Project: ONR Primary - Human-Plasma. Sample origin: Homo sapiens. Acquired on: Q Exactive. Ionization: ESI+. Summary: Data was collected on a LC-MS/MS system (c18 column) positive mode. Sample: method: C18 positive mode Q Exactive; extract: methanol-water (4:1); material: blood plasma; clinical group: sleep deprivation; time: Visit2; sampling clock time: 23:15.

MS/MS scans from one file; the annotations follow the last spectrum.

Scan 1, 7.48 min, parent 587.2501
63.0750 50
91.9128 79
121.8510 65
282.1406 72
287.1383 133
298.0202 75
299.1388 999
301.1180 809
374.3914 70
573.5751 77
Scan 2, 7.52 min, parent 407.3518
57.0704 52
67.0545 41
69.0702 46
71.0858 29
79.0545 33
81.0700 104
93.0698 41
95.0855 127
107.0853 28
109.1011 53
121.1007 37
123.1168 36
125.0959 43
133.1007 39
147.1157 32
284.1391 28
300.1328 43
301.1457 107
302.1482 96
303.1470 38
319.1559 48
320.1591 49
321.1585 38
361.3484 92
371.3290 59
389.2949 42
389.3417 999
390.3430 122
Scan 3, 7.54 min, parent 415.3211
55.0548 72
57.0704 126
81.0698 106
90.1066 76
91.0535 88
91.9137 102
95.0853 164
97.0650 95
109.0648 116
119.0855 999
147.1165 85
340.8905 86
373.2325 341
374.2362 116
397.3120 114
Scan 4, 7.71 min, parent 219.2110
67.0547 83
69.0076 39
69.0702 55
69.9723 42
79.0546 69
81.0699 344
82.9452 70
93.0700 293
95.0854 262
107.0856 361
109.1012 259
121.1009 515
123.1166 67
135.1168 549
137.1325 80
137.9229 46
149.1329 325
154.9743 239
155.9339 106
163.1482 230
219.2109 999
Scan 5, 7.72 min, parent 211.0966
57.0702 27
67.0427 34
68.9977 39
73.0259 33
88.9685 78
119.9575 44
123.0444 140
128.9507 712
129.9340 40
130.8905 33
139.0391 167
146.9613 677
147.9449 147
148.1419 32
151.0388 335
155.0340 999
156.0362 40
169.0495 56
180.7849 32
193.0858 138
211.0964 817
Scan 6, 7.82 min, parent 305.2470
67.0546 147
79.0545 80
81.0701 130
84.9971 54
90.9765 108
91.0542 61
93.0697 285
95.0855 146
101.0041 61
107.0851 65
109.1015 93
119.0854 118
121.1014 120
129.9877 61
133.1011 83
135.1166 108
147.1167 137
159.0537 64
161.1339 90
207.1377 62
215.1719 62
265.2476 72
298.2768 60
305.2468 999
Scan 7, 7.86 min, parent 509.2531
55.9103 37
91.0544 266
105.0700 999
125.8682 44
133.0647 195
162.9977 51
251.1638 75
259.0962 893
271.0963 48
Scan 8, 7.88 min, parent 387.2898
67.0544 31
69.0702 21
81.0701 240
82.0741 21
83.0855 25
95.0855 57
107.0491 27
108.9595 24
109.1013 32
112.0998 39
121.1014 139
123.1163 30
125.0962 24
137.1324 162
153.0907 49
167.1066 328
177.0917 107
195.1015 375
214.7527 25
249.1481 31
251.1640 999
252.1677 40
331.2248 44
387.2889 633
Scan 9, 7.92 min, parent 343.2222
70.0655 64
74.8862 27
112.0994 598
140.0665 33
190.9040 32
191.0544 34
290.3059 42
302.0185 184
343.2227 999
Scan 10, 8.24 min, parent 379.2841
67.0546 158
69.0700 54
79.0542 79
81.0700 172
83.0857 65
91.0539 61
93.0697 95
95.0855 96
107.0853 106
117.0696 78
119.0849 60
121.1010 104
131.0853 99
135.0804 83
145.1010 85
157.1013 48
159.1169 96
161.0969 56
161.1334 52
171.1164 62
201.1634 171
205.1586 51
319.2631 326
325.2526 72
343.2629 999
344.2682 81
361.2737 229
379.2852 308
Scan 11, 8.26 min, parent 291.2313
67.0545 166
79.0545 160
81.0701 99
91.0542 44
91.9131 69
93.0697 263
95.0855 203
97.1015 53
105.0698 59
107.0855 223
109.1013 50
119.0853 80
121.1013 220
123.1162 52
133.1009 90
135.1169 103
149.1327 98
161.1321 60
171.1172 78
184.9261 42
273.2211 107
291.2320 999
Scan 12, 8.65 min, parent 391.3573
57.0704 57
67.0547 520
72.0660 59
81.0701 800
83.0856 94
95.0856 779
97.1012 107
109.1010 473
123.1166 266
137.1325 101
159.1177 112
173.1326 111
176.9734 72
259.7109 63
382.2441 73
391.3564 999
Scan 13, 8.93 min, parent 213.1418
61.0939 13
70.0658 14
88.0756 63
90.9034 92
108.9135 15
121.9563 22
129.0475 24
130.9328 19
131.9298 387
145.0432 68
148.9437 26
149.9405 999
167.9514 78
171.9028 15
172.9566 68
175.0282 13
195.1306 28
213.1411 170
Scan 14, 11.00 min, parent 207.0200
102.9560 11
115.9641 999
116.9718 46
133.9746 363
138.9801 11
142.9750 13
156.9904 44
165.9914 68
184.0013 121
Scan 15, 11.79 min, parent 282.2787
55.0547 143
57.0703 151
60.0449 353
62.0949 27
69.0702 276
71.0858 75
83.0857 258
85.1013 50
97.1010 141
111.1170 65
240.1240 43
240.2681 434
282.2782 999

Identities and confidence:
1 (587.2501): Likely formula C32H34N4O7 ([M+H]+, ion C32H35N4O7+). Likely class: Tetrapyrroles and derivatives. Confidence 0.94.
Peaks: 301.1180 = C16H17N2O4+ | 299.1388 = C17H19N2O3+ | 287.1383 = C16H19N2O3+
2 (407.3518): Likely formula C26H46O3 ([M+H]+, ion C26H47O3+).
Candidates for C26H46O3 [M+H]+, with the chance of each: 15-(3,4-dimethyl-5-pentylfuran-2-yl)-pentadecanoic acid, CCCCCc1oc(CCCCCCCCCCCCCCC(=O)O)c(C)c1C 27% | 13-(5-nonylfuran-2-yl)tridecanoic acid, CCCCCCCCCc1ccc(CCCCCCCCCCCCC(=O)O)o1 10% | 15-(5-hexyl-4-methylfuran-2-yl)pentadecanoic acid, CCCCCCc1oc(CCCCCCCCCCCCCCC(=O)O)cc1C 6% | CCCCCCCc1oc(CCCCCCCCCCCCC(=O)O)c(C)c1C (in silico) 3% | something else 54%
Peaks: 389.3417 = C26H45O2+ | 125.0959 = C8H13O+ | 109.1011 = C8H13+ | 95.0855 = C7H11+ | 93.0698 = C7H9+ | 81.0700 = C6H9+ | 69.0702 = C5H9+ | 67.0545 = C5H7+ | 57.0704 = C4H9+
3 (415.3211): Ion formula C27H43O3+; adduct and structure open. Confidence 0.99.
Candidates for C27H46O5 [M+H-2H2O]+, with the chance of each: CCC1C(O)C2C(CC(O)C3(C)C(C(C)CC(C)C(=O)O)CCC23)C2(C)CCC(O)CC12 13% | something else 87%
Peaks: 147.1165 = C11H15+ | 119.0855 = C9H11+ | 109.0648 = C7H9O+ | 97.0650 = C6H9O+ | 95.0853 = C7H11+ | 91.0535 = C7H7+ | 81.0698 = C6H9+ | 57.0704 = C4H9+ | 55.0548 = C4H7+
4 (219.2110): Ion formula C16H27+; adduct and structure open.
Peaks: 219.2109 = precursor | 163.1482 = C12H19+ | 149.1329 = C11H17+ | 137.1325 = C10H17+ | 135.1168 = C10H15+ | 123.1166 = C9H15+ | 121.1009 = C9H13+ | 109.1012 = C8H13+ | 107.0856 = C8H11+ | 95.0854 = C7H11+ | 93.0700 = C7H9+ | 81.0699 = C6H9+ | 79.0546 = C6H7+ | 69.0702 = C5H9+ | 67.0547 = C5H7+
5 (211.0966): Ion formula C11H15O4+; adduct and structure open.
Candidates for C11H14O4 [M+H]+, with the chance of each: phlorisovalerophenone, CC(C)CC(=O)c1c(O)cc(O)cc1O 13% | something else 87%
Peaks: 211.0964 = precursor | 193.0858 = C11H13O3+ | 169.0495 = C8H9O4+ | 155.0340 = C7H7O4+ | 151.0388 = C8H7O3+ | 139.0391 = C7H7O3+ | 123.0444 = C7H7O2+
6 (305.2470): Ion formula C20H33O2+; adduct and structure open.
Peaks: 305.2468 = precursor | 207.1377 = C13H19O2+ | 147.1167 = C11H15+ | 135.1166 = C10H15+ | 133.1011 = C10H13+ | 121.1014 = C9H13+ | 119.0854 = C9H11+ | 109.1015 = C8H13+ | 107.0851 = C8H11+ | 95.0855 = C7H11+ | 93.0697 = C7H9+ | 91.0542 = C7H7+ | 81.0701 = C6H9+ | 79.0545 = C6H7+ | 67.0546 = C5H7+
7 (509.2531): Precursor ion composition C30H37O7+; no structure assigned.
Peaks: 271.0963 = C16H15O4+ | 259.0962 = C15H15O4+ | 251.1638 = C15H23O3+ | 133.0647 = C9H9O+ | 105.0700 = C8H9+ | 91.0544 = C7H7+
8 (387.2898): Likely formula C25H38O3 ([M+H]+, ion C25H39O3+). Confidence 0.96.
Candidates for C25H38O3 [M+H]+, with the chance of each: CC(C)CC(CC1=CCC2CC1C2(C)C)C1C(=O)C(C)(C)C(=O)C(C)(C)C1=O 15% | C=CC1(CCC=C(C)C)CC(CC(C)C)C2=C(O1)C(C)(C)C(=O)C(C)(C)C2=O 9% | CC(C)CC1CC2(CCC3CC2C3(C)C)OC2=C1C(=O)C(C)(C)C(=O)C2(C)C 8% | CC(C)CC1CC2(CC3CC(C2)C3(C)C)OC2=C1C(=O)C(C)(C)C(=O)C2(C)C 6% | CC(C)CC1C2=C(OC3(C)C=CC(C(C)C)CC13)C(C)(C)C(=O)C(C)(C)C2=O 5% | something else 57%
Peaks: 387.2889 = precursor | 251.1640 = C15H23O3+ | 195.1015 = C11H15O3+ | 177.0917 = C11H13O2+ | 167.1066 = C10H15O2+ | 153.0907 = C9H13O2+ | 137.1324 = C10H17+ | 121.1014 = C9H13+ | 95.0855 = C7H11+ | 81.0701 = C6H9+
9 (343.2222): Unknown.
10 (379.2841): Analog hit: FA 18:2;O3 | [M+H-H2O]+ | delta +68.0626 | +C5H8. Ion formula C23H39O4+. The scaffold is a hypothesis.
Peaks: 379.2852 = precursor | 361.2737 = C23H37O3+ | 343.2629 = C23H35O2+ | 325.2526 = C23H33O+ | 205.1586 = C14H21O+ | 201.1634 = C15H21+ | 171.1164 = C13H15+ | 161.1334 = C12H17+ | 159.1169 = C12H15+ | 145.1010 = C11H13+ | 135.0804 = C9H11O+ | 131.0853 = C10H11+ | 121.1010 = C9H13+ | 119.0849 = C9H11+ | 117.0696 = C9H9+ | 107.0853 = C8H11+ | 95.0855 = C7H11+ | 93.0697 = C7H9+ | 91.0539 = C7H7+ | 83.0857 = C6H11+ | 81.0700 = C6H9+ | 79.0542 = C6H7+ | 69.0700 = C5H9+ | 67.0546 = C5H7+
11 (291.2313): Ion formula C19H31O2+; adduct and structure open.
Peaks: 291.2320 = precursor | 273.2211 = C19H29O+ | 161.1321 = C12H17+ | 149.1327 = C11H17+ | 135.1169 = C10H15+ | 133.1009 = C10H13+ | 123.1162 = C9H15+ | 121.1013 = C9H13+ | 119.0853 = C9H11+ | 109.1013 = C8H13+ | 107.0855 = C8H11+ | 105.0698 = C8H9+ | 97.1015 = C7H13+ | 95.0855 = C7H11+ | 93.0697 = C7H9+ | 91.0542 = C7H7+ | 81.0701 = C6H9+ | 79.0545 = C6H7+ | 67.0545 = C5H7+
12 (391.3573): Ion formula C26H47O2+; adduct and structure open. Confidence 0.98.
Peaks: 391.3564 = precursor | 173.1326 = C13H17+ | 159.1177 = C12H15+ | 137.1325 = C10H17+ | 123.1166 = C9H15+ | 109.1010 = C8H13+ | 97.1012 = C7H13+ | 95.0856 = C7H11+ | 83.0856 = C6H11+ | 81.0701 = C6H9+ | 67.0547 = C5H7+ | 57.0704 = C4H9+
13 (213.1418): No confident match or formula.
14 (207.0200): Unknown.
15 (282.2787): Ion formula C18H36NO+; adduct and structure open.
Candidates, with the chance of each: N-[(E)-hexadec-2-enyl]acetamide, CCCCCCCCCCCCCC=CCNC(C)=O as [M+H]+ 44% | N-[(2S,3R)-3-hydroxyhexadecan-2-yl]acetamide, CCCCCCCCCCCCCC(O)C(C)NC(C)=O as [M+H-H2O]+ 8% | something else 48%
Peaks: 282.2782 = precursor | 240.2681 = C16H34N+ | 111.1170 = C8H15+ | 97.1010 = C7H13+ | 85.1013 = C6H13+ | 83.0857 = C6H11+ | 71.0858 = C5H11+ | 69.0702 = C5H9+ | 60.0449 = C2H6NO+ | 57.0703 = C4H9+ | 55.0547 = C4H7+
